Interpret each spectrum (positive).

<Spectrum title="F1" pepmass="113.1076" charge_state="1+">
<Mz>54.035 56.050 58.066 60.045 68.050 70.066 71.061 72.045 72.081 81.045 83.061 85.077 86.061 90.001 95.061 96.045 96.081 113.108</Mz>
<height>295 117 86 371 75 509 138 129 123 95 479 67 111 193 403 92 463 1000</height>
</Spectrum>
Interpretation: Ion formula C6H13N2+; adduct and structure open. May be an in-source fragment. (p = 1.00). tR 17.3 min.
Peaks: 113.108 C6H13N2+ precursor; 96.081 C6H10N+ (loss of NH3); 85.077 C4H9N2+ (loss of C2H4); 83.061 C4H7N2+ (loss of C2H6); 72.081 C4H10N+ (loss of C2H3N); 71.061 C3H7N2+ (loss of C3H6); 70.066 C4H8N+ (loss of C2H5N); 68.050 C4H6N+ (loss of C2H7N); 58.066 C3H8N+ (loss of C3H5N); 56.050 C3H6N+ (loss of C3H7N); 54.035 C3H4N+ (loss of C3H9N)

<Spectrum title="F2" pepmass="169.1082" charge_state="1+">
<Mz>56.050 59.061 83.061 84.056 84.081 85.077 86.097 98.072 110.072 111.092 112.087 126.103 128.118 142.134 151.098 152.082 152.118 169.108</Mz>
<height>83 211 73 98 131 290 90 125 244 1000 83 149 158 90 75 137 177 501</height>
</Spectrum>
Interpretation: Ion formula C7H13N4O+; adduct and structure open. (p = 0.98). tR 17.3 min.
Peaks: 169.108 C7H13N4O+ precursor; 152.082 C7H10N3O+ (loss of NH3); 151.098 C7H11N4+ (loss of H2O); 126.103 C6H12N3+ (loss of HNCO); 112.087 C5H10N3+ (loss of C2H3NO); 111.092 C6H11N2+ (loss of CH2N2O); 110.072 C5H8N3+ (loss of C2H5NO); 98.072 C4H8N3+ (loss of C3H5NO); 86.097 C5H12N+ (loss of C2HN3O); 85.077 C4H9N2+ (loss of C3H4N2O); 84.081 C5H10N+ (loss of C2H3N3O); 84.056 C3H6N3+ (loss of C4H7NO); 83.061 C4H7N2+ (loss of C3H6N2O); 59.061 C2H7N2+; 56.050 C3H6N+

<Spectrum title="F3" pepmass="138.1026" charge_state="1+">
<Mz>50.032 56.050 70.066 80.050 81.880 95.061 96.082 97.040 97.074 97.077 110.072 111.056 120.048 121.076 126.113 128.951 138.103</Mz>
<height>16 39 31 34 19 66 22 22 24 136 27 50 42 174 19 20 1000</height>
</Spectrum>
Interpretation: Ion formula C7H12N3+; adduct and structure open. (p = 0.99). tR 17.3 min.
Peaks: 138.103 C7H12N3+ precursor; 121.076 C7H9N2+ (loss of NH3); 110.072 C5H8N3+ (loss of C2H4); 97.077 C5H9N2+ (loss of C2H3N); 96.082 C6H10N+ (loss of CH2N2); 95.061 C5H7N2+ (loss of C2H5N); 80.050 C5H6N+ (loss of C2H6N2); 70.066 C4H8N+ (loss of C3H4N2); 56.050 C3H6N+ (loss of C4H6N2)

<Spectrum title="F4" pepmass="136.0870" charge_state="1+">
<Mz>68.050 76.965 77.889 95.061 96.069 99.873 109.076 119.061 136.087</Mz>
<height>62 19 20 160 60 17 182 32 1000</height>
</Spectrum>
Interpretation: Ion formula C7H10N3+; adduct and structure open. (p = 1.00). tR 17.3 min.
Peaks: 136.087 C7H10N3+ precursor; 119.061 C7H7N2+ (loss of NH3); 109.076 C6H9N2+ (loss of HCN); 95.061 C5H7N2+ (loss of C2H3N); 68.050 C4H6N+ (loss of C3H4N2)

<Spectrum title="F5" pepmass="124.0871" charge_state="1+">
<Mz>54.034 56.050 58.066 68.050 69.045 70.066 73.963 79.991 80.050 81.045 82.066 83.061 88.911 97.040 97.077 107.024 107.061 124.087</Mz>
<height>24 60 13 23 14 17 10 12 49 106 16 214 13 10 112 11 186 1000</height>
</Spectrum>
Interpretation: Ion formula C6H10N3+; adduct and structure open. (p = 1.00). tR 17.3 min.
Peaks: 124.087 C6H10N3+ precursor; 107.061 C6H7N2+ (loss of NH3); 97.077 C5H9N2+ (loss of HCN); 83.061 C4H7N2+ (loss of C2H3N); 82.066 C5H8N+ (loss of CH2N2); 81.045 C4H5N2+ (loss of C2H5N); 80.050 C5H6N+ (loss of CH4N2); 70.066 C4H8N+ (loss of C2H2N2); 69.045 C3H5N2+ (loss of C3H5N); 68.050 C4H6N+ (loss of C2H4N2); 58.066 C3H8N+ (loss of C3H2N2); 56.050 C3H6N+ (loss of C3H4N2); 54.034 C3H4N+ (loss of C3H6N2)

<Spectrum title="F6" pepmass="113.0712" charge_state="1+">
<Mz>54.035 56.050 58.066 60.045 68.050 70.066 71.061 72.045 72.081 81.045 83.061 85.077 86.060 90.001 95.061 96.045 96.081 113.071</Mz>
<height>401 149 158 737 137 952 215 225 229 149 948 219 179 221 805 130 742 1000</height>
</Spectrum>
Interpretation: Ion formula C5H9N2O+; adduct and structure open. (p = 0.98). tR 17.3 min.
Peaks: 113.071 C5H9N2O+ precursor; 96.045 C5H6NO+ (loss of NH3); 95.061 C5H7N2+ (loss of H2O); 86.060 C4H8NO+ (loss of HCN); 85.077 C4H9N2+ (loss of CO); 83.061 C4H7N2+ (loss of CH2O); 81.045 C4H5N2+ (loss of CH4O); 72.045 C3H6NO+ (loss of C2H3N); 71.061 C3H7N2+ (loss of C2H2O); 70.066 C4H8N+ (loss of HNCO); 68.050 C4H6N+ (loss of CH3NO); 60.045 C2H6NO+ (loss of C3H3N); 58.066 C3H8N+ (loss of C2HNO); 56.050 C3H6N+ (loss of C2H3NO); 54.035 C3H4N+ (loss of C2H5NO)

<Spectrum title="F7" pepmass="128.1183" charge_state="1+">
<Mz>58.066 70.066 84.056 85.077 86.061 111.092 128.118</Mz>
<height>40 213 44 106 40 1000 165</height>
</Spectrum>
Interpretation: Ion formula C6H14N3+; adduct and structure open. (p = 1.00). tR 17.3 min.
Peaks: 128.118 C6H14N3+ precursor; 111.092 C6H11N2+ (loss of NH3); 85.077 C4H9N2+ (loss of C2H5N); 84.056 C3H6N3+ (loss of C3H8); 70.066 C4H8N+ (loss of C2H6N2); 58.066 C3H8N+ (loss of C3H6N2)

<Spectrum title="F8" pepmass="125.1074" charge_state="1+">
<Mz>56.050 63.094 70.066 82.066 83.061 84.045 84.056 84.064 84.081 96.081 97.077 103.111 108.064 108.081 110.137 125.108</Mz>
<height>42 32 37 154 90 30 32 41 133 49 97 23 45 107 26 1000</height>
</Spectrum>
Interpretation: Ion formula C7H13N2+; adduct and structure open. (p = 0.98). tR 17.3 min.
Peaks: 125.108 C7H13N2+ precursor; 108.081 C7H10N+ (loss of NH3); 97.077 C5H9N2+ (loss of C2H4); 96.081 C6H10N+ (loss of CH3N); 84.081 C5H10N+ (loss of C2H3N); 83.061 C4H7N2+ (loss of C3H6); 82.066 C5H8N+ (loss of C2H5N); 70.066 C4H8N+ (loss of C3H5N); 56.050 C3H6N+ (loss of C4H7N)

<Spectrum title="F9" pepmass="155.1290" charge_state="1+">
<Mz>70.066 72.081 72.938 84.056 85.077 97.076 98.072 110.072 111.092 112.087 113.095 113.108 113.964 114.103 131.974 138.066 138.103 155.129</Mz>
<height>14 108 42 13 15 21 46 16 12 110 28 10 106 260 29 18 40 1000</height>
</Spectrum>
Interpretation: Ion formula C7H15N4+; adduct and structure open. (p = 1.00). tR 17.3 min.
Peaks: 155.129 C7H15N4+ precursor; 138.103 C7H12N3+ (loss of NH3); 114.103 C5H12N3+ (loss of C2H3N); 112.087 C5H10N3+ (loss of C2H5N); 111.092 C6H11N2+ (loss of CH4N2); 110.072 C5H8N3+ (loss of C2H7N); 98.072 C4H8N3+ (loss of C3H7N); 97.076 C5H9N2+ (loss of C2H6N2); 85.077 C4H9N2+ (loss of C3H6N2); 84.056 C3H6N3+ (loss of C4H9N); 72.081 C4H10N+ (loss of C3H5N3); 70.066 C4H8N+ (loss of C3H7N3)

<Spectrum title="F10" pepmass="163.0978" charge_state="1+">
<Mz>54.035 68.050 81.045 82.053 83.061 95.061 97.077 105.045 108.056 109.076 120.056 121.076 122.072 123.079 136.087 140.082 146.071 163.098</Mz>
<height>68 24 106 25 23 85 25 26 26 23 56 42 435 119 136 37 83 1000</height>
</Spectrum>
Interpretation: Ion formula C8H11N4+; adduct and structure open. (p = 1.00). tR 17.3 min.
Peaks: 163.098 C8H11N4+ precursor; 146.071 C8H8N3+ (loss of NH3); 136.087 C7H10N3+ (loss of HCN); 123.079 C6H9N3+•; 122.072 C6H8N3+ (loss of C2H3N); 121.076 C7H9N2+ (loss of CH2N2); 120.056 C6H6N3+ (loss of C2H5N); 109.076 C6H9N2+ (loss of C2H2N2); 108.056 C5H6N3+ (loss of C3H5N); 105.045 C6H5N2+ (loss of C2H6N2); 97.077 C5H9N2+ (loss of C3H2N2); 95.061 C5H7N2+ (loss of C3H4N2); 83.061 C4H7N2+ (loss of C4H4N2); 81.045 C4H5N2+ (loss of C4H6N2); 68.050 C4H6N+ (loss of C4H5N3); 54.035 C3H4N+

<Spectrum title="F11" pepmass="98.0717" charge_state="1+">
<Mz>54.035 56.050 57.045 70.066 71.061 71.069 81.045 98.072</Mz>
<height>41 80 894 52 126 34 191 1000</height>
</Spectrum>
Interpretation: Ion formula C4H8N3+; adduct and structure open. (p = 0.99). tR 17.3 min.
Peaks: 98.072 C4H8N3+ precursor; 81.045 C4H5N2+ (loss of NH3); 71.061 C3H7N2+ (loss of HCN); 57.045 C2H5N2+ (loss of C2H3N); 56.050 C3H6N+ (loss of CH2N2); 54.035 C3H4N+ (loss of CH4N2)

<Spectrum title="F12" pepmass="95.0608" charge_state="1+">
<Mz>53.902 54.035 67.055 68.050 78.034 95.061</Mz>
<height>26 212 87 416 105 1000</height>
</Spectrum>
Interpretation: Ion formula C5H7N2+; adduct and structure open. Class: Organonitrogen compounds. (p = 1.00). tR 17.3 min.
Peaks: 95.061 C5H7N2+ precursor; 78.034 C5H4N+ (loss of NH3); 68.050 C4H6N+ (loss of HCN); 54.035 C3H4N+ (loss of C2H3N)

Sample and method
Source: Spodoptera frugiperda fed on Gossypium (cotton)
Mass spectrometer: Q Exactive
Preparation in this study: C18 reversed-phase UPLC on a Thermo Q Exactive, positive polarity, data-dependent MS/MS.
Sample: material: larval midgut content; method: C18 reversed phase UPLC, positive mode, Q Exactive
Study: Massive Cotton pos gutcontent faeces
